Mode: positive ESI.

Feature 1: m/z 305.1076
114.9609	64	H4O3PS+
153.1018	536
169.0789	999	C8H13N2S+
181.1329	29
305.1074	768	C12H22N2O3PS+ (precursor)
ID: [M+H]+ of C12H21N2O3PS: diazinon, CCOP(=S)(OCC)Oc1cc(C)nc(C(C)C)n1. Class: Carboxylic acids and derivatives. RT = 560 s.
Structure candidates for C12H21N2O3PS [M+H]+, most likely first: diazinon, CCOP(=S)(OCC)Oc1cc(C)nc(C(C)C)n1 (0.93); something else (0.07)

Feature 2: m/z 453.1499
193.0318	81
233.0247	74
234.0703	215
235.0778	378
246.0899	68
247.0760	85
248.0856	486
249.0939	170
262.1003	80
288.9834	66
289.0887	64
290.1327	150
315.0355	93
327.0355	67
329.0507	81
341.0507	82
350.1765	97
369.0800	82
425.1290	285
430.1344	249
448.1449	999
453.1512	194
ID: No confident match or formula. RT = 583 s

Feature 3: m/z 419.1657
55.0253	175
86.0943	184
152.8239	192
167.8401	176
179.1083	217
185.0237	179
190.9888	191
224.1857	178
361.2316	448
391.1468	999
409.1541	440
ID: Not annotated. RT = 554 s

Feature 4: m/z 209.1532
81.0694	155	C6H9+
83.0851	31	C6H11+
93.0692	42	C7H9+
95.0851	213	C7H11+
97.0643	32	C6H9O+
100.1116	76
107.0851	95	C8H11+
109.1006	72	C8H13+
121.1008	32	C9H13+
131.0852	57	C10H11+
133.1006	38	C10H13+
135.0802	29	C9H11O+
139.0860	28
147.1164	59	C11H15+
149.0958	38	C10H13O+
149.1320	154	C11H17+
163.1476	100	C12H19+
167.1059	24	C10H15O2+
173.1319	226	C13H17+
191.1424	174	C13H19O+
192.1454	27
209.1513	999	C13H21O2+ (precursor)
ID: Composition C13H21O2+; not identified further. RT = 644 s

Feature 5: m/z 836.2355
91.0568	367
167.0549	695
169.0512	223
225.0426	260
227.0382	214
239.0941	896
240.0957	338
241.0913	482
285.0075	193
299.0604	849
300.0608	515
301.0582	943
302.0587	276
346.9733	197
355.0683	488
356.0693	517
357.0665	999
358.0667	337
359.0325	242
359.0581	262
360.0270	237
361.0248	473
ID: Unassigned. RT = 826 s

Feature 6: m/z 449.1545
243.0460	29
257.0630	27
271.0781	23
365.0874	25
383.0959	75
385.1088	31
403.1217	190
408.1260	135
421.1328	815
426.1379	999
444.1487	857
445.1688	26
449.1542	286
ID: No confident match or formula. RT = 580 s

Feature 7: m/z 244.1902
69.0696	62	C5H9+
81.0694	159	C6H9+
83.0849	223	C6H11+
93.0691	39
95.0846	88	C7H11+
97.0642	55	C6H9O+
97.1006	262	C7H13+
107.0850	141	C8H11+
109.1000	59	C8H13+
111.0794	54	C7H11O+
111.1160	52	C8H15+
121.1006	178	C9H13+
123.1156	57	C9H15+
125.0949	59	C8H13O+
133.0998	44	C10H13+
163.1476	999	C12H19+
181.1580	836	C12H21O+
191.1420	38
198.1837	130	C12H24NO+
209.1518	118	C13H21O2+
226.1783	43	C13H24NO2+
227.1632	36
ID: Composition C13H26NO3+; not identified further. RT = 649 s

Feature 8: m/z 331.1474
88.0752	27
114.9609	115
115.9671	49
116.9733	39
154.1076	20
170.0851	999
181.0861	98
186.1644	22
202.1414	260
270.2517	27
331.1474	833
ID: Unknown. RT = 578 s

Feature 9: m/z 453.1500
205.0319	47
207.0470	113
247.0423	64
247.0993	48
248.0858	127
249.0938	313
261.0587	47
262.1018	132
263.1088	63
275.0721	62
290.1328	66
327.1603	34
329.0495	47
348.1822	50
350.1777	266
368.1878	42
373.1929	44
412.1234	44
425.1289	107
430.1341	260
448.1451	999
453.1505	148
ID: No annotation. RT = 581 s

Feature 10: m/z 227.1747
83.0852	16
100.1115	695	C6H14N+
117.1385	24
185.9871	20
199.0182	35
209.1640	448	C12H21N2O+
216.8902	56
227.1747	999	C12H23N2O2+ (precursor)
ID: Composition C12H23N2O2+; not identified further. RT = 850 s

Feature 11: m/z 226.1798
81.0695	187	C6H9+
83.0851	58	C6H11+
93.0694	78	C7H9+
95.0851	205	C7H11+
97.0643	39	C6H9O+
107.0851	177	C8H11+
109.1008	43	C8H13+
111.0800	56	C7H11O+
121.1008	90	C9H13+
131.0851	108	C10H11+
135.1164	37	C10H15+
147.1164	62	C11H15+
149.1321	99	C11H17+
163.1478	291	C12H19+
173.1320	512	C13H17+
180.1742	176	C12H22N+
181.1582	78	C12H21O+
191.1426	174	C13H19O+
198.1848	68	C12H24NO+
208.1690	120	C13H22NO+
209.1531	287	C13H21O2+
226.1796	999	C13H24NO2+ (precursor)
ID: Composition C13H24NO2+; not identified further. RT = 643 s

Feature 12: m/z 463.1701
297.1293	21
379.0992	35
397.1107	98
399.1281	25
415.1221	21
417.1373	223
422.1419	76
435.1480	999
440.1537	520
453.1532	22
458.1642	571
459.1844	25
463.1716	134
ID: Unknown. RT = 633 s

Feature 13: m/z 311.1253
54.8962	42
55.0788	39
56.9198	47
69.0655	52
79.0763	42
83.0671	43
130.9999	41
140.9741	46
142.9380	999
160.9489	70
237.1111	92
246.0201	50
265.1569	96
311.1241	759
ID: No confident match or formula. RT = 552 s

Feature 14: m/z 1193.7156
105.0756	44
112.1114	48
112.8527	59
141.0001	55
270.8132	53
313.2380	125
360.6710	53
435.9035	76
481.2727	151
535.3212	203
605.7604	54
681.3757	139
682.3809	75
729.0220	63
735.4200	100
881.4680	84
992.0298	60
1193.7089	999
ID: Unassigned. RT = 696 s

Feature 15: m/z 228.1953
81.0704	168	C6H9+
83.0861	212	C6H11+
95.0850	627	C7H11+
97.1006	296	C7H13+
100.1117	126	C6H14N+
101.1149	121
109.1007	535	C8H13+
111.0801	103	C7H11O+
119.0851	139	C9H11+
123.1163	99	C9H15+
129.0904	77	C7H13O2+
133.1008	176	C10H13+
137.0956	116
147.1165	130	C11H15+
149.1317	86	C11H17+
151.1477	168	C11H19+
175.1475	999	C13H19+
193.1581	553	C13H21O+
210.1669	146
210.1842	745	C13H24NO+
211.1686	179	C13H23O2+
228.1945	456	C13H26NO2+ (precursor)
ID: Composition C13H26NO2+; not identified further. Class: Fatty Acyls. RT = 645 s

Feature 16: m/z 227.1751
83.0853	16
100.1117	671	C6H14N+
117.1381	25
123.0797	22
191.1067	14
209.1644	411	C12H21N2O+
227.1750	999	C12H23N2O2+ (precursor)
ID: Composition C12H23N2O2+; not identified further. RT = 566 s

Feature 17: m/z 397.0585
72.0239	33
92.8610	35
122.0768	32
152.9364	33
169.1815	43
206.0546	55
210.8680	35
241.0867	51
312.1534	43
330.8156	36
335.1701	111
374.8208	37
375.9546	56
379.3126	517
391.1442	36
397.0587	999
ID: Unknown. RT = 547 s

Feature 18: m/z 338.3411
69.0696	129
71.0852	110
81.0696	130	C6H9+
83.0852	286	C6H11+
95.0852	210	C7H11+
97.1008	382	C7H13+
100.0753	137	C5H10NO+
109.1008	183	C8H13+
111.0801	117	C7H11O+
111.1165	248	C8H15+
114.0910	211	C6H12NO+
121.1009	155	C9H13+
123.1165	125	C9H15+
125.0958	120	C8H13O+
128.1067	184	C7H14NO+
135.1166	234	C10H15+
142.1224	136	C8H16NO+
149.1322	224	C11H17+
163.1478	151	C12H19+
303.3041	472	C22H39+
321.3145	426	C22H41O+
338.3411	999	C22H44NO+ (precursor)
ID: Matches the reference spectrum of FA 22:1 amide: C22H43NO, ion [M+H]+. Belongs to fatty acid amide. RT = 691 s

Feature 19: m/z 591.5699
69.0704	365	C5H9+
81.0701	157	C6H9+
83.0850	393	C6H11+
85.1009	180	C6H13+
95.0851	469	C7H11+
97.1008	605	C7H13+
109.1008	999	C8H13+
111.0798	241	C7H11O+
111.1164	686	C8H15+
121.1007	246	C9H13+
123.1164	867	C9H15+
125.1321	273	C9H17+
137.0956	194	C9H13O+
137.1320	525	C10H17+
139.1109	279	C9H15O+
149.1322	212	C11H17+
151.1476	683	C11H19+
163.1480	300	C12H19+
165.1640	229	C12H21+
191.1787	185	C14H23+
205.1956	159
573.5582	694	C39H73O2+
ID: Best ion formula, uncertain: C39H75O3+. RT = 658 s

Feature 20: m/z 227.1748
83.0854	16
100.1116	672	C6H14N+
117.1382	17
123.0797	15
181.1219	16
209.1643	443	C12H21N2O+
227.1749	999	C12H23N2O2+ (precursor)
ID: Composition C12H23N2O2+; not identified further. RT = 565 s

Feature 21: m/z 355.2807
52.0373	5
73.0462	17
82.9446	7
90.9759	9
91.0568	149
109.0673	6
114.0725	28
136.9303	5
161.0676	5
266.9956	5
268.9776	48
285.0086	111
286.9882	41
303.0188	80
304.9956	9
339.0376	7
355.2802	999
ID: Unknown. RT = 816 s

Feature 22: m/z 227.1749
83.0852	15
100.1116	623	C6H14N+
117.1382	18
123.0800	24
209.1642	451	C12H21N2O+
227.1748	999	C12H23N2O2+ (precursor)
ID: Composition C12H23N2O2+; not identified further. RT = 545 s

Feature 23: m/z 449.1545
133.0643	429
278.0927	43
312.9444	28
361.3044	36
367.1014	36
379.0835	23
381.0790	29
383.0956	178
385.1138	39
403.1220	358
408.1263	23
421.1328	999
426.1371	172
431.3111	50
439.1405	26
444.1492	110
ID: Not annotated. RT = 599 s

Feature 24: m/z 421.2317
54.0786	38
66.9178	41
87.8972	42
88.9203	47
113.8925	43
122.8547	42
146.9809	278	C2H5NaO4P+
183.9935	43
203.0445	122	C6H13NaO4P+
221.0538	181	C6H15NaO5P+
247.9283	43
321.1427	895	C12H27NaO6P+
421.2289	999	C18H39NaO7P+ (precursor)
ID: Ion C18H39NaO7P+, likely [M+Na]+ of C18H39O7P; structure open. RT = 578 s.
Structure candidates for C18H39O7P [M+Na]+, most likely first: Tri(butoxyethyl)phosphate, CCCCOCCOP(=O)(OCCOCCCC)OCCOCCCC (0.17); something else (0.83)

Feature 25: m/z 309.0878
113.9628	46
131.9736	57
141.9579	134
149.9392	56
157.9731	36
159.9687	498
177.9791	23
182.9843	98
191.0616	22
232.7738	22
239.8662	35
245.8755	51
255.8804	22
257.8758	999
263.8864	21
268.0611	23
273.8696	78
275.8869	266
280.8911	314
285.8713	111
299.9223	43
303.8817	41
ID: Not annotated. RT = 838 s

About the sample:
Acquired on: LTQ Orbitrap Elite
This injection: run type: standard; material: sea spray aerosol on filter
Dataset: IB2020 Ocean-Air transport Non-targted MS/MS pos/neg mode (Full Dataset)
